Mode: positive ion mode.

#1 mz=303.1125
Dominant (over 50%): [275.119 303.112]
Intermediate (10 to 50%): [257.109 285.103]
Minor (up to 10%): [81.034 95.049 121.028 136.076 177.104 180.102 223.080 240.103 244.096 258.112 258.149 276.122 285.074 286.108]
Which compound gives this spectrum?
Unassigned. RT = 10.4 min

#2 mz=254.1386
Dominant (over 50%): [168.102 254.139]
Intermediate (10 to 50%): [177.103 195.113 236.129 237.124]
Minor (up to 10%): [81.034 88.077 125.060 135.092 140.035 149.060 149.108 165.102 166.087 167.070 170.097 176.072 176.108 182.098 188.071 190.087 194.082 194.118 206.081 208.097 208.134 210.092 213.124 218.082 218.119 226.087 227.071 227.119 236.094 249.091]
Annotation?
Composition C13H20NO4+; not identified further. Estimated probability 0.91. RT = 10.7 min.
Annotated peaks: 81.034 C5H5O+; 88.077 C4H10NO+; 125.060 C7H9O2+; 140.035 C6H6NO3+; 166.087 C9H12NO2+ (loss of C4H8O2); 167.070 C9H11O3+ (loss of C4H9NO); 168.102 C9H14NO2+ (loss of C4H6O2); 170.097 C12H12N+ (loss of CH8O4); 176.108 C11H14NO+ (loss of C2H6O3); 182.098 C13H12N+ (loss of H8O4); 188.071 C11H10NO2+ (loss of C2H10O2); 190.087 C11H12NO2+ (loss of C2H8O2); 206.081 C11H12NO3+ (loss of C2H8O); 208.097 C11H14NO3+ (loss of C2H6O); 208.134 C12H18NO2+ (loss of CH2O2); 218.119 C13H16NO2+ (loss of 2 H2O); 236.129 C13H18NO3+ (loss of H2O); 254.139 precursor

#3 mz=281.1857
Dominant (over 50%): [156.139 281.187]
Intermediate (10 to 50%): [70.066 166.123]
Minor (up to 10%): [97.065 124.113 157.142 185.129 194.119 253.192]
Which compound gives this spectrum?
Composition C15H25N2O3+; not identified further. Class: Carboxylic acids and derivatives. Estimated probability 0.95. RT = 10.0 min.
Annotated peaks: 70.066 C4H8N+; 97.065 C6H9O+; 156.139 C9H18NO+; 166.123 C10H16NO+; 253.192 C14H25N2O2+ (loss of CO); 281.187 precursor

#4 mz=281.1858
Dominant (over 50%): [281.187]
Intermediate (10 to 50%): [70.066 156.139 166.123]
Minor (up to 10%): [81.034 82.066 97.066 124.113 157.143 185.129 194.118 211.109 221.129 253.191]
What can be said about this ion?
C15H25N2O3+; most likely C15H24N2O3 as [M+H]+. No structure assigned. Class: Carboxylic acids and derivatives. Estimated probability 0.74. RT = 9.6 min.
Annotated peaks: 70.066 C4H8N+; 82.066 C5H8N+; 97.066 C6H9O+; 156.139 C9H18NO+; 166.123 C10H16NO+; 185.129 C9H17N2O2+ (loss of C6H8O); 194.118 C11H16NO2+ (loss of C4H9NO); 253.191 C14H25N2O2+ (loss of CO); 281.187 precursor

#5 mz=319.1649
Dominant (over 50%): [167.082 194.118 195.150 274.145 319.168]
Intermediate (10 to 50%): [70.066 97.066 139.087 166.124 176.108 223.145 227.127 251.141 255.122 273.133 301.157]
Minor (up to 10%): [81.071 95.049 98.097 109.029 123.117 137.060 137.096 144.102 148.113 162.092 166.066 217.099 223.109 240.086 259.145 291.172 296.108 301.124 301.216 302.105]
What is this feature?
C17H23N2O4+; most likely C17H22N2O4 as [M+H]+. No structure assigned. Estimated probability 0.89. RT = 10.5 min.
Annotated peaks: 70.066 C4H8N+; 81.071 C6H9+; 95.049 C6H7O+; 97.066 C6H9O+; 98.097 C6H12N+; 109.029 C6H5O2+; 123.117 C9H15+; 137.060 C8H9O2+; 137.096 C9H13O+; 139.087 C7H11N2O+; 144.102 C7H14NO2+; 148.113 C10H14N+; 162.092 C10H12NO+; 166.066 C12H8N+; 166.124 C10H16NO+; 167.082 C8H11N2O2+; 176.108 C11H14NO+; 194.118 C11H16NO2+; 195.150 C11H19N2O+; 217.099 C12H13N2O2+; 223.109 C11H15N2O3+ (loss of C6H8O); 223.145 C12H19N2O2+ (loss of C5H4O2); 251.141 C13H19N2O3+ (loss of C4H4O); 259.145 C15H19N2O2+ (loss of C2H4O2); 274.145 C16H20NO3+ (loss of CH3NO); 291.172 C16H23N2O3+ (loss of CO); 301.157 C17H21N2O3+ (loss of H2O); 319.168 precursor

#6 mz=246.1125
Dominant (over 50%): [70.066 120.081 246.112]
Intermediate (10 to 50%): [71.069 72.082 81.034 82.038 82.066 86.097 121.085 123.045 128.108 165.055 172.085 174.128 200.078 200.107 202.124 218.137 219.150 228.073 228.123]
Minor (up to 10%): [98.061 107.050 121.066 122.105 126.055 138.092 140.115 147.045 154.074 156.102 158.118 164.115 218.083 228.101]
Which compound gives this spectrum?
Composition C14H16NO3+; not identified further. Class: Carboxylic acids and derivatives. Estimated probability 1.00. RT = 9.5 min.
Annotated peaks: 70.066 C4H8N+; 72.082 C4H10N+; 81.034 C5H5O+; 82.066 C5H8N+; 98.061 C5H8NO+; 107.050 C7H7O+; 120.081 C8H10N+; 121.066 C8H9O+; 123.045 C7H7O2+; 126.055 C6H8NO2+; 138.092 C8H12NO+; 147.045 C9H7O2+ (loss of C5H9NO); 165.055 C9H9O3+ (loss of C5H7N); 174.128 C12H16N+ (loss of C2O3); 200.107 C13H14NO+ (loss of CH2O2); 202.124 C13H16NO+ (loss of CO2); 246.112 precursor

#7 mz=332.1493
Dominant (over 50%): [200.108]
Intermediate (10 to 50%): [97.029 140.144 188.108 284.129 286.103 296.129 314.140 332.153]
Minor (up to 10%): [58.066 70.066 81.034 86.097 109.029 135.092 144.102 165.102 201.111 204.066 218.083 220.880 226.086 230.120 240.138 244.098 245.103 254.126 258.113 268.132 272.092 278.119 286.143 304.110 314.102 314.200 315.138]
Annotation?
Composition C18H22NO5+; not identified further. Estimated probability 1.00. RT = 9.5 min.
Annotated peaks: 81.034 C5H5O+; 86.097 C5H12N+; 97.029 C5H5O2+; 188.108 C12H14NO+; 200.108 C13H14NO+; 204.066 C11H10NO3+; 284.129 C17H18NO3+ (loss of CH4O2); 296.129 C18H18NO3+ (loss of 2 H2O); 314.140 C18H20NO4+ (loss of H2O); 332.153 precursor

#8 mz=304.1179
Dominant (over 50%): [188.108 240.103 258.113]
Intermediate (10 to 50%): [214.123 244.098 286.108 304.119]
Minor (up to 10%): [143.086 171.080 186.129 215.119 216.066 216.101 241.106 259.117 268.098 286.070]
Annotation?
Composition C16H18NO5+; not identified further. Estimated probability 1.00. RT = 10.2 min.
Annotated peaks: 186.129 C13H16N+; 188.108 C12H14NO+; 214.123 C14H16NO+ (loss of C2H2O4); 240.103 C15H14NO2+ (loss of CH2O2 + H2O); 244.098 C14H14NO3+ (loss of C2H4O2); 258.113 C15H16NO3+ (loss of CH2O2); 268.098 C16H14NO3+ (loss of 2 H2O); 286.108 C16H16NO4+ (loss of H2O); 304.119 precursor

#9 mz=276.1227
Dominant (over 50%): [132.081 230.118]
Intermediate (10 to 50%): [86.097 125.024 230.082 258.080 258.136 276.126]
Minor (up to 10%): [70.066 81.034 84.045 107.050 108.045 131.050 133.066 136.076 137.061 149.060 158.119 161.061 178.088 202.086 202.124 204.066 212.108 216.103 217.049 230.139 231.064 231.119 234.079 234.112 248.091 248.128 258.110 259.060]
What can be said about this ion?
Composition C15H18NO4+; not identified further. Estimated probability 1.00. RT = 9.6 min.
Annotated peaks: 70.066 C4H8N+; 81.034 C5H5O+; 84.045 C4H6NO+; 86.097 C5H12N+; 108.045 C6H6NO+; 125.024 C6H5O3+; 131.050 C9H7O+; 132.081 C9H10N+; 133.066 C9H9O+; 136.076 C8H10NO+; 137.061 C8H9O2+; 161.061 C10H9O2+; 178.088 C10H12NO2+ (loss of C5H6O2); 202.086 C12H12NO2+ (loss of C3H6O2); 204.066 C11H10NO3+ (loss of C4H8O); 212.108 C14H14NO+ (loss of CH2O2 + H2O); 216.103 C13H14NO2+ (loss of C2H4O2); 230.082 C13H12NO3+ (loss of C2H6O); 230.118 C14H16NO2+ (loss of CH2O2); 276.126 precursor

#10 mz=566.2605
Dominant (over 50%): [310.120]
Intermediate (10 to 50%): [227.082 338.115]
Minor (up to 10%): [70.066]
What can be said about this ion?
C29H36N5O7+; most likely C29H35N5O7 as [M+H]+. No structure assigned. Class: Carboxylic acids and derivatives. Estimated probability 0.98. RT = 10.8 min.
Annotated peaks: 227.082 C13H11N2O2+; 310.120 C17H16N3O3+; 338.115 C18H16N3O4+
Possible structures for C29H35N5O7 [M+H]+ (probability): Cc1nc(C(=O)NC(CCC(=O)O)C(=O)NC(CC(C)C)C(=O)N2CCCC2C(=O)O)cc2c1[nH]c1ccccc12 (in silico) (7%); CCC(C)C(NC(=O)C(CCC(=O)O)NC(=O)c1cc2c([nH]c3ccccc32)c(C)n1)C(=O)N1CCCC1C(=O)O (in silico) (7%); something else (86%)

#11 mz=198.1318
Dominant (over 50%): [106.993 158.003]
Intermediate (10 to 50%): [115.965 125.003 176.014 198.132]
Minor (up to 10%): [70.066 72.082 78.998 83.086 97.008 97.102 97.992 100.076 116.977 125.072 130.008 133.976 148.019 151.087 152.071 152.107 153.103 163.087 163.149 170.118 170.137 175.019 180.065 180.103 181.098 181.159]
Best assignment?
No annotation. RT = 11.3 min

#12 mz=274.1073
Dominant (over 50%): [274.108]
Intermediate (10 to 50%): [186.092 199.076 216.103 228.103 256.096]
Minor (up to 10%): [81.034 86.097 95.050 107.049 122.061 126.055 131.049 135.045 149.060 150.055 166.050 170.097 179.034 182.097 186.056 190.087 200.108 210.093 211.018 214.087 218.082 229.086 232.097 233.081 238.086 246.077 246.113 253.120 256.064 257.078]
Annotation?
Composition C15H16NO4+; not identified further. Possibly formed in the source. Estimated probability 1.00. RT = 9.7 min.
Annotated peaks: 81.034 C5H5O+; 95.050 C6H7O+; 107.049 C7H7O+; 122.061 C7H8NO+; 126.055 C6H8NO2+; 131.049 C9H7O+; 135.045 C8H7O2+; 149.060 C9H9O2+; 150.055 C8H8NO2+; 166.050 C8H8NO3+; 170.097 C12H12N+; 179.034 C9H7O4+ (loss of C6H9N); 182.097 C13H12N+ (loss of C2H4O4); 186.056 C11H8NO2+ (loss of C4H8O2); 186.092 C12H12NO+ (loss of C3H4O3); 190.087 C11H12NO2+ (loss of C4H4O2); 199.076 C13H11O2+ (loss of C2H5NO2); 200.108 C13H14NO+ (loss of C2H2O3); 210.093 C14H12NO+ (loss of CH2O2 + H2O); 214.087 C13H12NO2+ (loss of C2H4O2); 216.103 C13H14NO2+ (loss of C2H2O2); 218.082 C12H12NO3+ (loss of C3H4O); 228.103 C14H14NO2+ (loss of CH2O2); 232.097 C13H14NO3+ (loss of C2H2O); 233.081 C13H13O4+ (loss of C2H3N); 246.077 C13H12NO4+ (loss of C2H4); 246.113 C14H16NO3+ (loss of CO); 274.108 precursor

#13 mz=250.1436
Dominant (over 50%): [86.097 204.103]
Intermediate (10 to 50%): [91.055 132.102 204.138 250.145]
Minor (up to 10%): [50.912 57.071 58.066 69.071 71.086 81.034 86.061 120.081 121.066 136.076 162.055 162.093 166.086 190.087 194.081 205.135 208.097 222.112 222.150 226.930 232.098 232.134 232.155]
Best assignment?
Composition C14H20NO3+; not identified further. Class: Carboxylic acids and derivatives. Estimated probability 1.00. RT = 11.5 min.
Annotated peaks: 86.097 C5H12N+; 91.055 C7H7+; 132.102 C6H14NO2+; 190.087 C11H12NO2+ (loss of C3H8O); 204.103 C12H14NO2+ (loss of C2H6O); 208.097 C11H14NO3+ (loss of C3H6); 222.150 C13H20NO2+ (loss of CO); 232.134 C14H18NO2+ (loss of H2O); 250.145 precursor

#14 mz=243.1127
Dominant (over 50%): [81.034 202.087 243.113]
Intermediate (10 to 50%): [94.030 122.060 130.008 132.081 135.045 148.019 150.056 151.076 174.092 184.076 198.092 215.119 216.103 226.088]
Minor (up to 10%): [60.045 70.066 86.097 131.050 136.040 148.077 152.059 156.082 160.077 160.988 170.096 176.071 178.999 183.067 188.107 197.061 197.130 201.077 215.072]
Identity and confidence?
Level 4: C14H15N2O2+. RT = 10.0 min.
Annotated peaks: 60.045 C2H6NO+; 70.066 C4H8N+; 81.034 C5H5O+; 94.030 C5H4NO+; 122.060 C7H8NO+; 131.050 C9H7O+; 132.081 C9H10N+; 135.045 C8H7O2+; 136.040 C7H6NO2+; 148.077 C9H10NO+ (loss of C5H5NO); 150.056 C8H8NO2+ (loss of C6H7N); 151.076 C9H11O2+ (loss of C5H4N2); 156.082 C11H10N+ (loss of C3H5NO2); 160.077 C10H10NO+ (loss of C4H5NO); 170.096 C12H12N+ (loss of C2H3NO2); 174.092 C11H12NO+ (loss of C3H3NO); 176.071 C10H10NO2+ (loss of C4H5N); 184.076 C12H10NO+ (loss of C2H5NO); 188.107 C12H14NO+ (loss of C2HNO); 197.061 C13H9O2+ (loss of CH6N2); 198.092 C13H12NO+ (loss of CH3NO); 202.087 C12H12NO2+ (loss of C2H3N); 215.119 C13H15N2O+ (loss of CO); 216.103 C13H14NO2+ (loss of HCN); 226.088 C14H12NO2+ (loss of NH3); 243.113 precursor

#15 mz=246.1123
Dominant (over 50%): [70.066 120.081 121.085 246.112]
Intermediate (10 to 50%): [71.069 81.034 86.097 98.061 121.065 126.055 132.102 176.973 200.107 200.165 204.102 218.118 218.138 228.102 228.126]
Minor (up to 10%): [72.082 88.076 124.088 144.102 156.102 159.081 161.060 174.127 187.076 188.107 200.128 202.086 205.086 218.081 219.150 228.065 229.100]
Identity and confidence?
Composition C14H16NO3+; not identified further. Estimated probability 1.00. RT = 10.7 min.
Annotated peaks: 70.066 C4H8N+; 72.082 C4H10N+; 81.034 C5H5O+; 88.076 C4H10NO+; 98.061 C5H8NO+; 120.081 C8H10N+; 121.065 C8H9O+; 126.055 C6H8NO2+; 159.081 C11H11O+ (loss of C3H5NO2); 161.060 C10H9O2+ (loss of C4H7NO); 187.076 C12H11O2+ (loss of C2H5NO); 188.107 C12H14NO+ (loss of C2H2O2); 200.107 C13H14NO+ (loss of CH2O2); 202.086 C12H12NO2+ (loss of C2H4O); 204.102 C12H14NO2+ (loss of C2H2O); 205.086 C12H13O3+ (loss of C2H3N); 218.081 C12H12NO3+ (loss of C2H4); 218.118 C13H16NO2+ (loss of CO); 246.112 precursor

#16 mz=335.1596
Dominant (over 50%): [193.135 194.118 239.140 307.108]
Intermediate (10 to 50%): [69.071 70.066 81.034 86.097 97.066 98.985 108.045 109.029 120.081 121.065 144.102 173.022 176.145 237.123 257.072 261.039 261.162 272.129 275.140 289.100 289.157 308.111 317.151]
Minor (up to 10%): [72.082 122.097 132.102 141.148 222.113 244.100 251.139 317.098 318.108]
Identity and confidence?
Best ion formula, uncertain: C17H23N2O5+. Estimated probability 0.81. RT = 9.5 min.
Annotated peaks: 69.071 C5H9+; 70.066 C4H8N+; 72.082 C4H10N+; 81.034 C5H5O+; 86.097 C5H12N+; 97.066 C6H9O+; 108.045 C6H6NO+; 109.029 C6H5O2+; 120.081 C8H10N+; 121.065 C8H9O+; 122.097 C8H12N+; 132.102 C6H14NO2+; 144.102 C7H14NO2+; 176.145 C12H18N+; 193.135 C11H17N2O+; 194.118 C11H16NO2+; 222.113 C12H16NO3+; 239.140 C12H19N2O3+ (loss of C5H4O2); 251.139 C13H19N2O3+ (loss of C4H4O2); 261.162 C15H21N2O2+ (loss of C2H2O3); 272.129 C16H18NO3+ (loss of CH5NO2); 275.140 C15H19N2O3+ (loss of C2H4O2); 289.157 C16H21N2O3+ (loss of CH2O2); 317.151 C17H21N2O4+ (loss of H2O)

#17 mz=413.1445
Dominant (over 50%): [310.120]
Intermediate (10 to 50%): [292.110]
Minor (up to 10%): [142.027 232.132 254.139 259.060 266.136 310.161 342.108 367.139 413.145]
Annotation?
Not annotated. RT = 11.4 min

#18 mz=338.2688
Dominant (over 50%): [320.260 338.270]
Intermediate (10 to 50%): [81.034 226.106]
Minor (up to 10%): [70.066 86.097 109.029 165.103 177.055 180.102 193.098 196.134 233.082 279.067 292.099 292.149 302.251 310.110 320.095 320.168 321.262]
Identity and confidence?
C20H36NO3+; most likely C20H35NO3 as [M+H]+. No structure assigned. Estimated probability 0.93. RT = 9.7 min.
Annotated peaks: 81.034 C5H5O+; 86.097 C5H12N+; 320.260 C20H34NO2+ (loss of H2O); 338.270 precursor

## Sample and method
Source given for the study: cereal vinegar sediment (food)
MS platform: Q Exactive HF-X
Run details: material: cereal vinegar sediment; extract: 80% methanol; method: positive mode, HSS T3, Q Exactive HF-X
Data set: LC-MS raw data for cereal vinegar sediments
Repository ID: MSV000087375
